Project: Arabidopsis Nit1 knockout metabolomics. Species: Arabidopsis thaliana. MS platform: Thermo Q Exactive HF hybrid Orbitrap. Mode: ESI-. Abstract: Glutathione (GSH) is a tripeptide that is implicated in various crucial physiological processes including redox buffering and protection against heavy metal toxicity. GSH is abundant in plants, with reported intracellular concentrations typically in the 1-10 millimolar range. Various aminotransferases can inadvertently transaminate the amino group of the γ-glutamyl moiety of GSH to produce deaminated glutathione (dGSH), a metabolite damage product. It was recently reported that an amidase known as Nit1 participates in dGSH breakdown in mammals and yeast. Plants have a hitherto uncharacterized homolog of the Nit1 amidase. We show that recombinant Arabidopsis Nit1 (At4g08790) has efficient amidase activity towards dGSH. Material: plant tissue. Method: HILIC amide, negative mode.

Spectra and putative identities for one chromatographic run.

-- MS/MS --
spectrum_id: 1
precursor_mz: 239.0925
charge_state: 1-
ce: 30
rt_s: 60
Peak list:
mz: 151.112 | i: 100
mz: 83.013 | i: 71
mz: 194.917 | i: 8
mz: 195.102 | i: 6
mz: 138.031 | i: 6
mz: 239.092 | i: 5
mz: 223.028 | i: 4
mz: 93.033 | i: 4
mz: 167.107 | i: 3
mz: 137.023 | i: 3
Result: Likely formula C12H16O5 ([M-H]-, ion C12H15O5-). Confidence 0.99.
Peak formulas, by exact mass: 239.092: C12H15O5- (precursor); 195.102: C11H15O3-; 151.112: C10H15O-; 83.013: C4H3O2-

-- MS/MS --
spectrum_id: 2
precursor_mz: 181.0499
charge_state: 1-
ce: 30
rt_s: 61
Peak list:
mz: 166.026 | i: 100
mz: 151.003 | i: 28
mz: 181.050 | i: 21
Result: [M-H]- of C9H10O4: Syringaldehyde, COc1cc(C=O)cc(OC)c1O. Class: Phenols. Confidence 0.91.
Peak formulas, by exact mass: 181.050: C9H9O4- (precursor); 166.026: C8H6O4-•
Possible structures for C9H10O4 [M-H]- (probability): 0.91 Syringaldehyde, COc1cc(C=O)cc(OC)c1O; 0.03 3,4-Dimethoxy-5-hydroxybenzaldehyde, COc1cc(C=O)cc(O)c1OC; 0.06 something else

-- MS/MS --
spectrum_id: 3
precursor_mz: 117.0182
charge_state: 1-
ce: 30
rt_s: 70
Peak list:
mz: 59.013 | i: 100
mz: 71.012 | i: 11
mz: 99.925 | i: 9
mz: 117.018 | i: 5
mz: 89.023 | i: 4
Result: Ion formula C4H5O4-; adduct and structure open. Confidence 0.91.
Peak formulas, by exact mass: 117.018: C4H5O4- (precursor); 71.012: C3H3O2-; 59.013: C2H3O2-

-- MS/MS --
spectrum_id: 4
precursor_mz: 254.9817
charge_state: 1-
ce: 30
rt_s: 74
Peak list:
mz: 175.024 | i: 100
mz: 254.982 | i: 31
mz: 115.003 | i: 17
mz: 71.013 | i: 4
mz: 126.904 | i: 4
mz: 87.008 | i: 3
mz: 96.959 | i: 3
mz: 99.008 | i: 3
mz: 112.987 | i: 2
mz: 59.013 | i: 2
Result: Likely formula C6H8O9S ([M-H]-, ion C6H7O9S-). Confidence 0.99.
Peak formulas, by exact mass: 254.982: C6H7O9S- (precursor); 175.024: C6H7O6-; 115.003: C4H3O4-; 71.013: C3H3O2-
Possible structures for C6H8O9S [M-H]- (probability): 0.26 ascorbic acid 2-sulfate, O=C1OC(C(O)CO)C(O)=C1OS(=O)(=O)O; 0.08 Ascorbic acid 3-sulfate, O=C1OC(C(O)CO)C(OS(=O)(=O)O)=C1O; 0.66 something else

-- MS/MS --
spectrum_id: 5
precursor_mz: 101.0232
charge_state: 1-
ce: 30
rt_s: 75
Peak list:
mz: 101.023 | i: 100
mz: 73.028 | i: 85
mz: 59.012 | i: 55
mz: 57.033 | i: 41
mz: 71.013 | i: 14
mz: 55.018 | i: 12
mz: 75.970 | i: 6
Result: Ion formula C4H5O3-; adduct and structure open. Confidence 0.91.
Peak formulas, by exact mass: 101.023: C4H5O3- (precursor); 73.028: C3H5O2-; 71.013: C3H3O2-; 59.012: C2H3O2-; 57.033: C3H5O-; 55.018: C3H3O-

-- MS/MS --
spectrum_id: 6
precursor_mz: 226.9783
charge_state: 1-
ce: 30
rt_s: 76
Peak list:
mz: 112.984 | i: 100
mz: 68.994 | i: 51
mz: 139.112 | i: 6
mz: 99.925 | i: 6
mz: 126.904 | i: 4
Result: Ion formula C4HF6O4-; adduct and structure open. Confidence 0.96.
Peak formulas, by exact mass: 112.984: C2F3O2-; 68.994: CF3-

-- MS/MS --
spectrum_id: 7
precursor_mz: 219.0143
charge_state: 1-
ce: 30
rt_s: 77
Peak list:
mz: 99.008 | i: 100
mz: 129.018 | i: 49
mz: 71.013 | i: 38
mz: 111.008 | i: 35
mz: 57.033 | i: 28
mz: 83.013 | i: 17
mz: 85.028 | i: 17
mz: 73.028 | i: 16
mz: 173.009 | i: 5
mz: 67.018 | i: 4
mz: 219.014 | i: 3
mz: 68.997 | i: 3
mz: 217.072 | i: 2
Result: Ion formula C7H7O8-; adduct and structure open. Confidence 0.99.
Peak formulas, by exact mass: 219.014: C7H7O8- (precursor); 129.018: C5H5O4-; 111.008: C5H3O3-; 99.008: C4H3O3-; 85.028: C4H5O2-; 83.013: C4H3O2-; 73.028: C3H5O2-; 71.013: C3H3O2-; 57.033: C3H5O-

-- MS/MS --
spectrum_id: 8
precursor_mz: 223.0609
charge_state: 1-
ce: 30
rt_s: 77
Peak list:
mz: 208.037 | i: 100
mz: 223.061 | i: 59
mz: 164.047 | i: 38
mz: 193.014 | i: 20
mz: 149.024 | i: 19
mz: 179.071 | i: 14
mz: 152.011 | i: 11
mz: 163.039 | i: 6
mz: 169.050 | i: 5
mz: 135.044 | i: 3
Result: Putatively Sinapic acid (C11H12O5, [M-H]-): c1(OC)cc(C=CC(=O)O)cc(OC)c1O. Class: Phenylpropanoids and polyketides > Cinnamic acids and derivatives.
Peak formulas, by exact mass: 223.061: C11H11O5- (precursor); 193.014: C9H5O5-; 179.071: C10H11O3-; 169.050: C8H9O4-; 164.047: C9H8O3-•; 163.039: C9H7O3- coumarate; 152.011: C7H4O4-•; 149.024: C8H5O3-; 135.044: C8H7O2-

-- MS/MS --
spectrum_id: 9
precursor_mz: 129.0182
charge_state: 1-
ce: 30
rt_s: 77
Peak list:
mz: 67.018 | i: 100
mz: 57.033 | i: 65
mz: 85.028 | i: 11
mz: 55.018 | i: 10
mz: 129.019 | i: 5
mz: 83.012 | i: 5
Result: Ion formula C5H5O4-; adduct and structure open. Confidence 1.00.
Peak formulas, by exact mass: 129.019: C5H5O4- (precursor); 85.028: C4H5O2-; 83.012: C4H3O2-; 67.018: C4H3O-; 57.033: C3H5O-; 55.018: C3H3O-

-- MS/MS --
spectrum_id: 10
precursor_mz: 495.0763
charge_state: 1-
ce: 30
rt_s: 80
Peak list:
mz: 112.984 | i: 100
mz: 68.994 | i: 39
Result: Likely formula C17H18O10 ([M+CF3COO]-, ion C19H18F3O12-). This ion alone may not settle the call. Confidence 0.92.
Peak formulas, by exact mass: 112.984: C2F3O2-; 68.994: CF3-

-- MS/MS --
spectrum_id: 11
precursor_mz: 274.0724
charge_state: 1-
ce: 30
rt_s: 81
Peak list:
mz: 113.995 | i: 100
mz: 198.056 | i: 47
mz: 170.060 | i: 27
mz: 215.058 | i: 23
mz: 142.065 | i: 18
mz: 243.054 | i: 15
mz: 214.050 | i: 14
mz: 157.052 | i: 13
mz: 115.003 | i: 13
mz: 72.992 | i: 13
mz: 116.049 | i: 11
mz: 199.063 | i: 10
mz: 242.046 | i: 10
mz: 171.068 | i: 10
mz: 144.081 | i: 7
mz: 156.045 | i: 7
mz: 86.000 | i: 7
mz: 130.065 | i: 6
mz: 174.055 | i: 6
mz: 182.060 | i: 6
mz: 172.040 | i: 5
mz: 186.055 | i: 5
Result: Ion formula C14H12NO5-; adduct and structure open. Confidence 0.92.
Peak formulas, by exact mass: 214.050: C12H8NO3-; 199.063: C12H9NO2-•; 198.056: C12H8NO2-; 186.055: C11H8NO2-; 182.060: C12H8NO-; 174.055: C10H8NO2-; 170.060: C11H8NO-; 157.052: C10H7NO-•; 156.045: C10H6NO-; 144.081: C10H10N-; 142.065: C10H8N-; 130.065: C9H8N-; 116.049: C8H6N-; 115.003: C4H3O4-; 113.995: C4H2O4-•; 72.992: C2HO3-

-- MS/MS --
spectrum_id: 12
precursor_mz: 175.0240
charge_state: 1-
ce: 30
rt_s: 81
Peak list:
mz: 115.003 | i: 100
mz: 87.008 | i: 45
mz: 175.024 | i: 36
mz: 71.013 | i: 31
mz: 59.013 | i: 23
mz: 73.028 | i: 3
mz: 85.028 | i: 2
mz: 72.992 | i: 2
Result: Ascorbic acid, C6H8O6, [M-H]-, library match (level 2). SMILES O=C1OC(C(O)CO)C(O)=C1O Could also be OCC(O)c1oc(O)c(O)c1O. (Dihydrofurans).
Peak formulas, by exact mass: 175.024: C6H7O6- (precursor); 115.003: C4H3O4-; 87.008: C3H3O3-; 85.028: C4H5O2-; 73.028: C3H5O2-; 72.992: C2HO3-; 71.013: C3H3O2-; 59.013: C2H3O2-

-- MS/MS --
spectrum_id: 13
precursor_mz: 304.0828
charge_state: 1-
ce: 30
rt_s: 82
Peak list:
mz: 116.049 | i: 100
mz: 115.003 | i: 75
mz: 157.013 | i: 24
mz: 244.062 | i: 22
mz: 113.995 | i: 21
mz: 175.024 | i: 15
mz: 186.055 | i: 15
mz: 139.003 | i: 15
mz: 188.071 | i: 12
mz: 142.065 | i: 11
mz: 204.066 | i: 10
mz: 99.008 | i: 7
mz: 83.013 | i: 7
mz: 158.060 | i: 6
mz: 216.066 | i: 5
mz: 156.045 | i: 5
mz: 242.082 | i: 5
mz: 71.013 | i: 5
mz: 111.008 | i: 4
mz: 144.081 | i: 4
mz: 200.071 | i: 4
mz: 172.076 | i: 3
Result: Ion formula C15H14NO6-; adduct and structure open. Class: Indoles and derivatives. Confidence 0.99.
Peak formulas, by exact mass: 200.071: C12H10NO2-; 186.055: C11H8NO2-; 175.024: C6H7O6-; 158.060: C10H8NO-; 157.013: C6H5O5-; 156.045: C10H6NO-; 144.081: C10H10N-; 142.065: C10H8N-; 116.049: C8H6N-; 115.003: C4H3O4-; 113.995: C4H2O4-•; 111.008: C5H3O3-; 99.008: C4H3O3-; 83.013: C4H3O2-; 71.013: C3H3O2-

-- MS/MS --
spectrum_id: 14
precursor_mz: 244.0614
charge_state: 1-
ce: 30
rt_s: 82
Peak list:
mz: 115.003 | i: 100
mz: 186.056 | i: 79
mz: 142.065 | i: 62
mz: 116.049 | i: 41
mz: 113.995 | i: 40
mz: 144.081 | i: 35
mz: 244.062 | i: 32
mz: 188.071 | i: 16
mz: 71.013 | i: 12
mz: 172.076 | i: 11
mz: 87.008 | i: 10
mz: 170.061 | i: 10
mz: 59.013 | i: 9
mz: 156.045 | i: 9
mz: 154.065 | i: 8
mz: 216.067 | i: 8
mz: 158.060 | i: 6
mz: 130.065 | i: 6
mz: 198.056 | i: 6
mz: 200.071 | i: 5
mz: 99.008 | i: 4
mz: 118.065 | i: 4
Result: Ion formula C13H10NO4-; adduct and structure open. Class: Indoles and derivatives. Confidence 0.99.
Peak formulas, by exact mass: 244.062: C13H10NO4- (precursor); 200.071: C12H10NO2-; 198.056: C12H8NO2-; 188.071: C11H10NO2-; 186.056: C11H8NO2-; 172.076: C11H10NO-; 170.061: C11H8NO-; 158.060: C10H8NO-; 156.045: C10H6NO-; 154.065: C11H8N-; 144.081: C10H10N-; 142.065: C10H8N-; 130.065: C9H8N-; 116.049: C8H6N-; 115.003: C4H3O4-; 113.995: C4H2O4-•; 99.008: C4H3O3-; 87.008: C3H3O3-; 71.013: C3H3O2-; 59.013: C2H3O2-

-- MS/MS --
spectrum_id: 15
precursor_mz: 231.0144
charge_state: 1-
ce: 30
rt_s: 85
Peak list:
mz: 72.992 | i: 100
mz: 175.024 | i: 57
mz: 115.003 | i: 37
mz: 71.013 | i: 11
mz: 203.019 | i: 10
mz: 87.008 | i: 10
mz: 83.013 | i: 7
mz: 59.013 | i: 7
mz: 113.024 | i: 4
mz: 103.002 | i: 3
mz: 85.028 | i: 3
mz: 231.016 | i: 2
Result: Ion formula C8H7O8-; adduct and structure open. Confidence 0.99.
Peak formulas, by exact mass: 175.024: C6H7O6-; 115.003: C4H3O4-; 113.024: C5H5O3-; 87.008: C3H3O3-; 83.013: C4H3O2-; 72.992: C2HO3-; 71.013: C3H3O2-; 59.013: C2H3O2-

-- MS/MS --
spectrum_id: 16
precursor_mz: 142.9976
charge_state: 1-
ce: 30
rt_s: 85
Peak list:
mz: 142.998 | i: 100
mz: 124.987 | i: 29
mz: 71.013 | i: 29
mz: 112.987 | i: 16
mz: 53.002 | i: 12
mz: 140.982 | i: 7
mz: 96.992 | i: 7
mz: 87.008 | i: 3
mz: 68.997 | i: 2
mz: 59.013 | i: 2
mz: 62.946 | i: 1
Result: Ion formula C5H3O5-; adduct and structure open. Confidence 1.00.
Peak formulas, by exact mass: 142.998: C5H3O5- (precursor); 112.987: C4HO4-; 96.992: C4HO3-; 87.008: C3H3O3-; 71.013: C3H3O2-; 68.997: C3HO2-; 59.013: C2H3O2-; 53.002: C3HO-

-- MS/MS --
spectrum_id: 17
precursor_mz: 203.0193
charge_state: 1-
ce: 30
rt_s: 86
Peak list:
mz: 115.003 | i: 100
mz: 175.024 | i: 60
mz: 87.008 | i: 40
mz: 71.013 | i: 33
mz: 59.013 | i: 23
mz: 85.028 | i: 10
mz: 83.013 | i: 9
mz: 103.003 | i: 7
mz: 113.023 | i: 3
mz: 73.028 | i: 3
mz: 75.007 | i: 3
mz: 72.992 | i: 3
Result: Ion formula C7H7O7-; adduct and structure open. Confidence 0.99.
Peak formulas, by exact mass: 175.024: C6H7O6-; 115.003: C4H3O4-; 103.003: C3H3O4-; 87.008: C3H3O3-; 85.028: C4H5O2-; 83.013: C4H3O2-; 71.013: C3H3O2-; 59.013: C2H3O2-

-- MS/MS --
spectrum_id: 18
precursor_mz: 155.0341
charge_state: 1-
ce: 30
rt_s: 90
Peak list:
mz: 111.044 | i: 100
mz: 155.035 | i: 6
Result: Ion formula C7H7O4-; adduct and structure open. This ion alone may not settle the call. Confidence 0.91.
Peak formulas, by exact mass: 155.035: C7H7O4- (precursor); 111.044: C6H7O2-

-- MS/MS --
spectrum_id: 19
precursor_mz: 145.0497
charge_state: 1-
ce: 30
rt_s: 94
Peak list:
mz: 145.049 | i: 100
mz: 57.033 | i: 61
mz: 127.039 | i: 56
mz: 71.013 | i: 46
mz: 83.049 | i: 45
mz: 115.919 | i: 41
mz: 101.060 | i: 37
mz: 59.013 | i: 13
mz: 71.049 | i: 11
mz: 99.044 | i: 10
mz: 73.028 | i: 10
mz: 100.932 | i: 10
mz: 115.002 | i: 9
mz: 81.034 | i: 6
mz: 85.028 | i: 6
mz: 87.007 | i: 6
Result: Ion formula C6H9O4-; adduct and structure open. Confidence 1.00.
Peak formulas, by exact mass: 145.049: C6H9O4- (precursor); 127.039: C6H7O3-; 115.002: C4H3O4-; 101.060: C5H9O2-; 99.044: C5H7O2-; 87.007: C3H3O3-; 85.028: C4H5O2-; 83.049: C5H7O-; 81.034: C5H5O-; 73.028: C3H5O2-; 71.049: C4H7O-; 71.013: C3H3O2-; 59.013: C2H3O2-; 57.033: C3H5O-

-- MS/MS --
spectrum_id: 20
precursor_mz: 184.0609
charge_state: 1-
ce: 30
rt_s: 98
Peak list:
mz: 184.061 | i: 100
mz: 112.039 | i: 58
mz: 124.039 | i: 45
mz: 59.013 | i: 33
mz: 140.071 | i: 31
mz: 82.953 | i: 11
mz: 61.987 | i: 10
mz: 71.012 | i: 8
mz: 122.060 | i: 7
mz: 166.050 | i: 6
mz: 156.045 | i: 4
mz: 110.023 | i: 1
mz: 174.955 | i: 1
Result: Ion formula C8H10NO4-; adduct and structure open. Confidence 1.00.
Peak formulas, by exact mass: 184.061: C8H10NO4- (precursor); 166.050: C8H8NO3-; 140.071: C7H10NO2-; 124.039: C6H6NO2-; 122.060: C7H8NO-; 112.039: C5H6NO2-; 71.012: C3H3O2-; 59.013: C2H3O2-

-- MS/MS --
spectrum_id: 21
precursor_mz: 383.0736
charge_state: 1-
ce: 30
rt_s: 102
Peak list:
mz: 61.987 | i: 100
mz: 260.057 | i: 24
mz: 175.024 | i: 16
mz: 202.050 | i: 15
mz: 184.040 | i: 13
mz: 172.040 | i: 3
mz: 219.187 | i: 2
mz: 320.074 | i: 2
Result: No confident match or formula.

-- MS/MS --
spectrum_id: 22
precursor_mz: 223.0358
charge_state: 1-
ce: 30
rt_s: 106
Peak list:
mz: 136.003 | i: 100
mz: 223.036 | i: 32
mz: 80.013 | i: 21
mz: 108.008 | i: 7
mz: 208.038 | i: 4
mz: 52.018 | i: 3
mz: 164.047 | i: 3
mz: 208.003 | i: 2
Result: Tentative composition C9H7N2O5-. Confidence 0.55.
Peak formulas, by exact mass: 223.036: C9H7N2O5- (precursor); 80.013: C4H2NO-

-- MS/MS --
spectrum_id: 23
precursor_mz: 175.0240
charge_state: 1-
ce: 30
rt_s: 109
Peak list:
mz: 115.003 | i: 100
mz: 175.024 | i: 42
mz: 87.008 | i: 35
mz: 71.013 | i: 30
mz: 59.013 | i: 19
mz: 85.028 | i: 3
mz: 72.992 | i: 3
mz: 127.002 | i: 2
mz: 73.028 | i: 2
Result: [M-H]-, C6H8O6, OCC(O)C1OC(=O)C(O)=C1O, Ascorbic acid [level 2] Alternative with the same formula: OCC(O)c1oc(O)c(O)c1O. Compound class: Organoheterocyclic compounds > Dihydrofurans.
Peak formulas, by exact mass: 175.024: C6H7O6- (precursor); 127.002: C5H3O4-; 115.003: C4H3O4-; 87.008: C3H3O3-; 85.028: C4H5O2-; 73.028: C3H5O2-; 72.992: C2HO3-; 71.013: C3H3O2-; 59.013: C2H3O2-

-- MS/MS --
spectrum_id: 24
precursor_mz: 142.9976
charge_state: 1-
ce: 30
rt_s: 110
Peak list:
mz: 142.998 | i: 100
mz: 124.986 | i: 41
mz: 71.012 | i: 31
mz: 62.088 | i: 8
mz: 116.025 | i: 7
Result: Ion formula C5H3O5-; adduct and structure open. Confidence 0.91.
Peak formulas, by exact mass: 142.998: C5H3O5- (precursor); 71.012: C3H3O2-

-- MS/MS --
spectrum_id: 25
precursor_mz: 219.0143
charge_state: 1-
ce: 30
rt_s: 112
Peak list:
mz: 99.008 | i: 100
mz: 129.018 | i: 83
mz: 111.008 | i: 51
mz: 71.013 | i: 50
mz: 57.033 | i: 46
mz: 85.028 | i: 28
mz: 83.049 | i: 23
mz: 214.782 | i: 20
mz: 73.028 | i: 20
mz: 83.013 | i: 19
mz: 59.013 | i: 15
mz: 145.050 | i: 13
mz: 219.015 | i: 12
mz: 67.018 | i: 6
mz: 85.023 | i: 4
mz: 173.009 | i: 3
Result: Ion formula C7H7O8-; adduct and structure open. Confidence 0.99.
Peak formulas, by exact mass: 129.018: C5H5O4-; 111.008: C5H3O3-; 99.008: C4H3O3-; 85.028: C4H5O2-; 83.013: C4H3O2-; 73.028: C3H5O2-; 71.013: C3H3O2-; 67.018: C4H3O-; 59.013: C2H3O2-; 57.033: C3H5O-
